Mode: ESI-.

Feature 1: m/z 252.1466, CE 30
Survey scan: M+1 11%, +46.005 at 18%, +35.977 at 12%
113.0722 : 1
181.0977 : 1
208.0720 : 1
210.1248 : 100 = C10H16N3O2-
211.1281 : 1
235.1198 : 6 = C11H15N4O2-
252.1467 : 17 = C11H18N5O2- precursor
Ion formula C11H18N5O2-; adduct and structure open. Likely class: Carboxylic acids and derivatives. Retention 1.4 min.

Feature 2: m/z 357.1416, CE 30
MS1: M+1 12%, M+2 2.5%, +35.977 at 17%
74.0246 : 1
88.0404 : 10 = C3H6NO2-
107.0737 : 1
113.0357 : 1
127.0513 : 57 = C5H7N2O2-
128.0355 : 5 = C5H6NO3-
141.0668 : 3
145.0620 : 19 = C5H9N2O3-
145.0995 : 2
151.0517 : 2
155.0829 : 4
167.0464 : 18 = C7H7N2O3-
180.0778 : 5 = C8H10N3O2-
183.0416 : 2
184.0731 : 4 = C7H10N3O3-
185.0578 : 4
198.0901 : 1
212.1048 : 5 = C9H14N3O3-
224.0679 : 12 = C9H10N3O4-
252.0976 : 2
269.1236 : 7
294.9875 : 1
295.1065 : 3
313.0790 : 1
313.1154 : 100 = C12H17N4O6-
327.1273 : 2
327.1683 : 3
357.1372 : 2
Likely formula C14H22N4O7 ([M-H]-, ion C14H21N4O7-). Likely class: Polypeptides. Retention 1.4 min.
Possible structures for C14H22N4O7 [M-H]- (probability): CC(NC(=O)C(NC(=O)CNC(=O)C1CCC(=O)N1)C(C)O)C(=O)O (in silico), p=0.14; CC(NC(=O)CNC(=O)C(NC(=O)C1CCC(=O)N1)C(C)O)C(=O)O (in silico), p=0.03; none of these, p=0.83

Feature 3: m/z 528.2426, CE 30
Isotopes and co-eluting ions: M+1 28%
70.9502 : 1
74.0251 : 4
96.9602 : 4
144.0780 : 4
160.0899 : 2
184.0727 : 3
198.1244 : 2
215.1143 : 2
242.1150 : 9 = C10H16N3O4-
255.1469 : 2
258.1227 : 8
281.1247 : 3
299.1374 : 6
312.1671 : 2
329.0624 : 2
345.9322 : 2
365.1951 : 2
409.1848 : 8 = C17H25N6O6-
438.2138 : 3
484.2161 : 100 = C19H30N7O8-
485.2155 : 4
510.2284 : 2
528.2406 : 16 = C21H34N7O9- precursor
Likely formula C21H35N7O9 ([M-H]-, ion C21H34N7O9-). Likely class: Polypeptides. Retention 1.4 min.

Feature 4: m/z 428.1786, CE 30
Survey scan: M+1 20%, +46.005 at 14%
75.0249 : 2
86.0654 : 3
88.0403 : 8 = C3H6NO2-
96.9598 : 4
114.0563 : 4 = C5H8NO2-
128.0363 : 3
131.0462 : 4 = C4H7N2O3-
153.0685 : 3
167.0458 : 3
167.0666 : 2
185.0581 : 4
185.0931 : 26 = C8H13N2O3-
225.0513 : 7 = C9H9N2O5-
242.0804 : 4
242.1136 : 6
304.0953 : 3
313.1534 : 13 = C15H23NO6-•
393.1413 : 100 = C17H21N4O7-
410.1703 : 10
411.1537 : 7
428.1798 : 18 = C17H26N5O8- precursor
Likely formula C17H27N5O8 ([M-H]-, ion C17H26N5O8-). Likely class: Polypeptides. Retention 1.4 min.
Possible structures for C17H27N5O8 [M-H]- (probability): CC(NC(=O)C1CCCN1C(=O)CNC(=O)C(C)NC(=O)C(N)CC(=O)O)C(=O)O (in silico), p=0.12; none of these, p=0.88

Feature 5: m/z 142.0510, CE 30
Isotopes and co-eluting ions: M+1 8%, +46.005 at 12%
53.9158 : 1
71.0139 : 2 = C3H3O2-
72.9932 : 1 = C2HO3-
79.9822 : 1
85.0294 : 2 = C4H5O2-
87.0086 : 1 = C3H3O3-
97.0292 : 1 = C5H5O2-
100.0400 : 1 = C4H6NO2-
142.0509 : 100 = C6H8NO3- precursor
Likely formula C6H9NO3 ([M-H]-, ion C6H8NO3-). Retention 1.4 min.
Possible structures for C6H9NO3 [M-H]- (probability): 5-cyano-2-hydroxypentanoic acid, N#CCCCC(O)C(=O)O, p=0.15; none of these, p=0.85

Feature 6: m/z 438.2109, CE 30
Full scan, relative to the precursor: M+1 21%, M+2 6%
124.0399 : 3 = C6H6NO2-
127.0515 : 7 = C5H7N2O2-
131.0831 : 6 = C5H11N2O2-
151.8839 : 2
153.0667 : 8 = C7H9N2O2-
167.0459 : 14 = C7H7N2O3-
167.0820 : 3
173.1049 : 18 = C6H13N4O2-
185.0567 : 5 = C7H9N2O4-
198.1254 : 6 = C9H16N3O2-
203.1045 : 8
228.1358 : 11 = C10H18N3O3-
238.1219 : 3
240.1478 : 13 = C12H20N2O3-•
264.0990 : 13 = C12H14N3O4-
270.1571 : 68 = C11H20N5O3-
297.1684 : 5 = C12H21N6O3-
300.1236 : 3
330.1313 : 3
378.1789 : 6 = C17H24N5O5-
396.1887 : 30 = C17H26N5O6-
421.1843 : 3 = C18H25N6O6-
438.2106 : 100 = C18H28N7O6- precursor
Ion formula C18H28N7O6-; adduct and structure open. Likely class: Polypeptides. Retention 1.4 min.

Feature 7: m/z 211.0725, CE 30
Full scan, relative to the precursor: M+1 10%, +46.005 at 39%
78.9593 : 2
118.0388 : 1
127.0509 : 1
138.0553 : 1
139.0877 : 2
149.0723 : 4
167.0826 : 100 = C8H11N2O2-
169.1041 : 1
211.0725 : 67 = C9H11N2O4- precursor
Likely formula C9H12N2O4 ([M-H]-, ion C9H11N2O4-). Retention 1.4 min.

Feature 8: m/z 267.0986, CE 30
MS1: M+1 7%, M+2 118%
73.0407 : 43 = C2H5N2O-
85.8780 : 3
87.0090 : 7 = C3H3O3-
89.0244 : 7 = C3H5O3-
94.0089 : 4
106.9111 : 4
113.0722 : 5 = C5H9N2O-
119.0504 : 8 = C8H7O-
131.0461 : 19 = C4H7N2O3-
135.0312 : 74
145.9652 : 3
148.9102 : 4
161.0570 : 5 = C5H9N2O4-
163.0401 : 8 = C9H7O3-
180.0665 : 40 = C9H10NO3-
193.0981 : 60 = C10H13N2O2-
231.9473 : 5
237.0881 : 100 = C11H13N2O4-
Ion formula C12H15N2O5-; adduct and structure open. Likely class: Carboxylic acids and derivatives. Possibly formed in the source. Retention 1.4 min.

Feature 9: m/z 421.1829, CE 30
63.0691 : 4
114.9635 : 5
128.0352 : 73 = C5H6NO3-
130.0874 : 46 = C6H12NO2-
146.0462 : 13 = C5H8NO4-
202.1084 : 5 = C9H16NO4-
215.1415 : 18
241.1200 : 18 = C11H17N2O4-
259.1301 : 100 = C11H19N2O5-
301.1401 : 8 = C13H21N2O6-
311.8484 : 6
331.1510 : 97 = C14H23N2O7-
421.1823 : 8 = C17H29N2O10- precursor
Likely formula C17H30N2O10 ([M-H]-, ion C17H29N2O10-). Likely class: Carboxylic acids and derivatives. Retention 1.5 min.
Possible structures for C17H30N2O10 [M-H]- (probability): N-Fructosyl isoleucylglutamate, CCC(C)C(NCC1(O)OCC(O)C(O)C1O)C(=O)NC(CCC(=O)O)C(=O)O, p=0.09; CC(C)CC(NCC(=O)C(O)C(O)C(O)CO)C(=O)NC(CCC(=O)O)C(=O)O (in silico), p=0.06; CCC(C)C(NCC(=O)C(O)C(O)C(O)CO)C(=O)NC(CCC(=O)O)C(=O)O (in silico), p=0.04; CCC(C)C(NC1(CO)OCC(O)C(O)C1O)C(=O)NC(CCC(=O)O)C(=O)O, p=0.04; none of these, p=0.77

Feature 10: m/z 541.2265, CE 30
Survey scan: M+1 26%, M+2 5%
74.0247 : 16 = C2H4NO2-
88.0405 : 3 = C3H6NO2-
110.0248 : 4 = C5H4NO2-
114.0560 : 3
128.0354 : 15 = C5H6NO3-
167.0464 : 3
184.0727 : 3
185.0572 : 18
185.0927 : 18 = C8H13N2O3-
187.0724 : 6 = C7H11N2O4-
202.0838 : 2
223.0725 : 5 = C10H11N2O4-
226.0832 : 5 = C9H12N3O4-
241.0826 : 2
244.0935 : 4 = C9H14N3O5-
266.1140 : 4 = C12H16N3O4-
298.1045 : 5 = C12H16N3O6-
315.1309 : 17 = C12H19N4O6-
337.1116 : 2
355.1635 : 80 = C17H25NO7-•
356.1648 : 2
373.1367 : 10 = C14H21N4O8-
382.1731 : 5
426.1627 : 9 = C17H24N5O8-
452.1775 : 4 = C19H26N5O8-
466.1928 : 2
523.2149 : 9 = C22H31N6O9-
541.2263 : 100 = C22H33N6O10- precursor
Ion formula C22H33N6O10-; adduct and structure open. Retention 1.5 min.

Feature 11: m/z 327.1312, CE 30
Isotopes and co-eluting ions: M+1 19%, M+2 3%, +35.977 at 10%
84.0451 : 2
88.0404 : 28 = C3H6NO2-
98.0250 : 2
110.0242 : 7 = C5H4NO2-
112.0400 : 2
114.0200 : 2
114.0561 : 5 = C5H8NO2-
127.0513 : 100 = C5H7N2O2-
128.0354 : 37 = C5H6NO3-
136.9107 : 3
138.0569 : 2
145.0619 : 27 = C5H9N2O3-
155.0822 : 8 = C7H11N2O2-
172.1096 : 4
181.0616 : 11 = C8H9N2O3-
182.0939 : 5 = C8H12N3O2-
194.0933 : 10 = C9H12N3O2-
195.0773 : 3
198.0895 : 5
199.0727 : 5 = C8H11N2O4-
212.1033 : 12 = C9H14N3O3-
226.1213 : 4
226.9500 : 2
238.0827 : 9 = C10H12N3O4-
239.0680 : 5 = C10H11N2O5-
266.1157 : 3
283.1416 : 13 = C12H19N4O4-
327.1322 : 76 = C13H19N4O6- precursor
Likely formula C13H20N4O6 ([M-H]-, ion C13H19N4O6-). Retention 1.5 min.

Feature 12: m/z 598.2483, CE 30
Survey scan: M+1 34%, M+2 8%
74.0247 : 6 = C2H4NO2-
96.9597 : 2
110.0246 : 2
128.0352 : 18 = C5H6NO3-
141.0675 : 2
169.0619 : 2
185.0569 : 19 = C7H9N2O4-
187.0743 : 3 = C8H7N6-
198.1240 : 2
242.1148 : 10 = C10H16N3O4-
286.1404 : 3 = C12H20N3O5-
293.1610 : 2
299.1352 : 3
337.1528 : 2
355.1213 : 2
372.1522 : 4
373.1386 : 3
412.1842 : 55 = C17H26N5O7-
413.1890 : 3
466.1948 : 2 = C20H28N5O8-
469.2034 : 2
479.2263 : 15 = C21H31N6O7-
483.2145 : 4
509.1995 : 3 = C21H29N6O9-
523.2158 : 16 = C22H31N6O9-
568.2363 : 3 = C23H34N7O10-
580.2378 : 12 = C24H34N7O10-
598.2478 : 100 = C24H36N7O11- precursor
Likely formula C24H37N7O11 ([M-H]-, ion C24H36N7O11-). Retention 1.5 min.

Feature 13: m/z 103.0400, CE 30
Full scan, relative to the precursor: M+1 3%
44.9982 : 1
57.0345 : 39 = C3H5O-
58.9589 : 3
59.0138 : 4 = C2H3O2-
85.0297 : 1
101.0244 : 1
103.0400 : 100 = C4H7O3- precursor
Ion formula C4H7O3-; adduct and structure open. Retention 1.5 min.

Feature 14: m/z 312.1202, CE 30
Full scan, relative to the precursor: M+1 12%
74.0247 : 100 = C2H4NO2-
104.0352 : 23 = C3H6NO3-
111.0199 : 3
112.0411 : 6 = C5H6NO2-
114.0560 : 6 = C5H8NO2-
125.8734 : 7
127.0515 : 5 = C5H7N2O2-
128.0356 : 8 = C5H6NO3-
141.0670 : 18 = C6H9N2O2-
153.0665 : 4
163.0881 : 7 = C9H11N2O-
179.0457 : 24 = C8H7N2O3-
181.0982 : 24 = C9H13N2O2-
207.0773 : 31 = C10H11N2O3-
225.0893 : 9
226.9512 : 3
238.1200 : 6 = C11H16N3O3-
250.1192 : 22 = C12H16N3O3-
252.9843 : 3
268.0106 : 8
268.1299 : 4 = C12H18N3O4-
282.1095 : 52 = C12H16N3O5-
294.1113 : 3
312.1203 : 19 = C13H18N3O6- precursor
Likely formula C13H19N3O6 ([M-H]-, ion C13H18N3O6-). Retention 1.5 min.
Possible structures for C13H19N3O6 [M-H]- (probability): O=C1CCC(C(=O)N2CCCC2C(=O)NC(CO)C(=O)O)N1 (in silico), p=0.14; O=C(CCC1NC(=O)C2CCCN2C1=O)NC(CO)C(=O)O (in silico), p=0.06; none of these, p=0.80

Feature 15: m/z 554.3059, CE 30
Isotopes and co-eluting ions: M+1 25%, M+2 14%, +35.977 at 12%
96.9603 : 2
104.0554 : 1
144.0779 : 5 = C5H10N3O2-
173.1044 : 5 = C6H13N4O2-
225.1360 : 2 = C10H17N4O2-
228.1357 : 3 = C10H18N3O3-
243.1462 : 2 = C10H19N4O3-
270.1572 : 18 = C11H20N5O3-
283.1897 : 2 = C12H23N6O2-
301.1518 : 2 = C12H21N4O5-
327.1784 : 3 = C13H23N6O4-
380.1950 : 2
399.3840 : 2
494.2762 : 2
510.3210 : 2
512.2838 : 16 = C22H38N7O7-
524.2122 : 2
537.2776 : 2 = C23H37N8O7-
554.3075 : 100 = C23H40N9O7- precursor
Likely formula C23H41N9O7 ([M-H]-, ion C23H40N9O7-). Likely class: Polypeptides. Retention 1.5 min.

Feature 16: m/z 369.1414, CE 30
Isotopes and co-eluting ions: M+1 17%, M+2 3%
74.0246 : 11 = C2H4NO2-
104.0354 : 8 = C3H6NO3-
110.0258 : 2
114.0559 : 5 = C5H8NO2-
127.0513 : 23 = C5H7N2O2-
128.0354 : 11 = C5H6NO3-
139.0881 : 3
141.0667 : 10 = C6H9N2O2-
153.0668 : 30 = C7H9N2O2-
167.0462 : 29 = C7H7N2O3-
171.0775 : 60 = C7H11N2O3-
179.0827 : 2
180.0754 : 2
184.0724 : 3
185.0564 : 19 = C7H9N2O4-
198.0872 : 3
201.0879 : 12 = C8H13N2O4-
224.0672 : 4 = C9H10N3O4-
238.1193 : 6 = C11H16N3O3-
264.0988 : 59 = C12H14N3O4-
277.1293 : 3
282.1089 : 12 = C12H16N3O5-
289.1307 : 2
295.1421 : 6 = C13H19N4O4-
307.1414 : 9 = C14H19N4O4-
339.1307 : 100 = C14H19N4O6-
351.1282 : 2
369.1410 : 46 = C15H21N4O7- precursor
Likely formula C15H22N4O7 ([M-H]-, ion C15H21N4O7-). Likely class: Polypeptides. Retention 1.5 min.
Possible structures for C15H22N4O7 [M-H]- (probability): O=C1CCC(C(=O)NCC(=O)N2CCCC2C(=O)NC(CO)C(=O)O)N1 (in silico), p=0.22; none of these, p=0.78

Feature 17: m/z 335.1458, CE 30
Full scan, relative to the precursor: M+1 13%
51.9089 : 2
96.9694 : 12
114.0926 : 4 = C6H12NO-
116.0717 : 13 = C5H10NO2-
144.9597 : 5
146.9388 : 2
158.0826 : 3
173.0932 : 15 = C7H13N2O3-
185.0941 : 5 = C8H13N2O3-
188.9492 : 3
197.0031 : 2
215.1036 : 100 = C9H15N2O4-
227.1044 : 5 = C10H15N2O4-
237.0881 : 5 = C11H13N2O4-
245.1143 : 11 = C10H17N2O5-
329.8443 : 2
335.1474 : 5 = C13H23N2O8- precursor
Likely formula C13H24N2O8 ([M-H]-, ion C13H23N2O8-). Likely class: Carboxylic acids and derivatives. Retention 1.5 min.
Possible structures for C13H24N2O8 [M-H]- (probability): CC(C)C(NC(=O)CNC(C=O)C(O)C(O)C(O)CO)C(=O)O (in silico), p=0.09; CC(C)C(NC(=O)CNC1OC(CO)C(O)C(O)C1O)C(=O)O (in silico), p=0.03; none of these, p=0.88

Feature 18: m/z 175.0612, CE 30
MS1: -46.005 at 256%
44.9981 : 2
78.0020 : 1
87.0087 : 100 = C3H3O3-
87.0449 : 2
115.0036 : 2
130.8756 : 1
130.9437 : 5
146.9614 : 10
165.0373 : 1
175.0613 : 6 = C7H11O5- precursor
Ion formula C7H11O5-; adduct and structure open. Retention 1.5 min.

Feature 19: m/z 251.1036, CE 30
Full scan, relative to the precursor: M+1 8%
74.0247 : 17 = C2H4NO2-
85.0405 : 22 = C3H5N2O-
87.0564 : 77 = C3H7N2O-
89.0246 : 15 = C3H5O3-
91.0553 : 4 = C7H7-
97.0407 : 18 = C4H5N2O-
119.0504 : 18 = C8H7O-
145.0621 : 10 = C5H9N2O3-
160.0760 : 5 = C10H10NO-
163.0398 : 7 = C9H7O3-
164.0708 : 5 = C9H10NO2-
177.1035 : 12 = C10H13N2O-
180.0668 : 11 = C9H10NO3-
189.1037 : 13 = C11H13N2O-
196.1457 : 4
203.0827 : 9 = C11H11N2O2-
207.1145 : 16 = C11H15N2O2-
221.0928 : 97 = C11H13N2O3-
221.1181 : 7
251.1038 : 100 = C12H15N2O4- precursor
Likely formula C12H16N2O4 ([M-H]-, ion C12H15N2O4-). Likely class: Carboxylic acids and derivatives. Retention 1.6 min.
Possible structures for C12H16N2O4 [M-H]- (probability): CC(N)C(=O)NC(Cc1ccc(O)cc1)C(=O)O, p=0.48; H-Phe-Ser-OH, NC(Cc1ccccc1)C(=O)NC(CO)C(=O)O, p=0.07; none of these, p=0.45

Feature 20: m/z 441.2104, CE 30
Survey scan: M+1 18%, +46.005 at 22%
56.9691 : 3
88.0405 : 15 = C3H6NO2-
96.9600 : 16
127.0508 : 5 = C5H7N2O2-
144.0773 : 4 = C5H10N3O2-
145.0620 : 16 = C5H9N2O3-
150.0416 : 4
172.1082 : 4
185.0925 : 6 = C8H13N2O3-
216.0996 : 5 = C8H14N3O4-
223.1197 : 6
226.9410 : 4
241.1306 : 48 = C10H17N4O3-
242.1148 : 4 = C10H16N3O4-
259.8395 : 3
269.1617 : 13 = C12H21N4O3-
313.1519 : 49 = C13H21N4O5-
441.2102 : 100 = C18H29N6O7- precursor
Likely formula C18H30N6O7 ([M-H]-, ion C18H29N6O7-). Likely class: Polypeptides. Retention 1.6 min.
Possible structures for C18H30N6O7 [M-H]- (probability): CC(N)C(=O)NCC(=O)N1CCCC1C(=O)NC(C)C(=O)NCC(=O)NC(C)C(=O)O (in silico), p=0.06; CC(NC(=O)CNC(=O)C(C)NC(=O)C1CCCN1C(=O)C(C)NC(=O)CN)C(=O)O (in silico), p=0.04; none of these, p=0.90

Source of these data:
Source: Lacticaseibacillus casei
Instrument: Thermo Orbitrap Exploris 120
Sample metadata: genotype: wild type; treatment: hydrogen peroxide oxidative stress; material: bacterial cells; dose: 1.5 mM; time: 2 hours; medium: MRS; method: negative ion mode, reversed phase
Data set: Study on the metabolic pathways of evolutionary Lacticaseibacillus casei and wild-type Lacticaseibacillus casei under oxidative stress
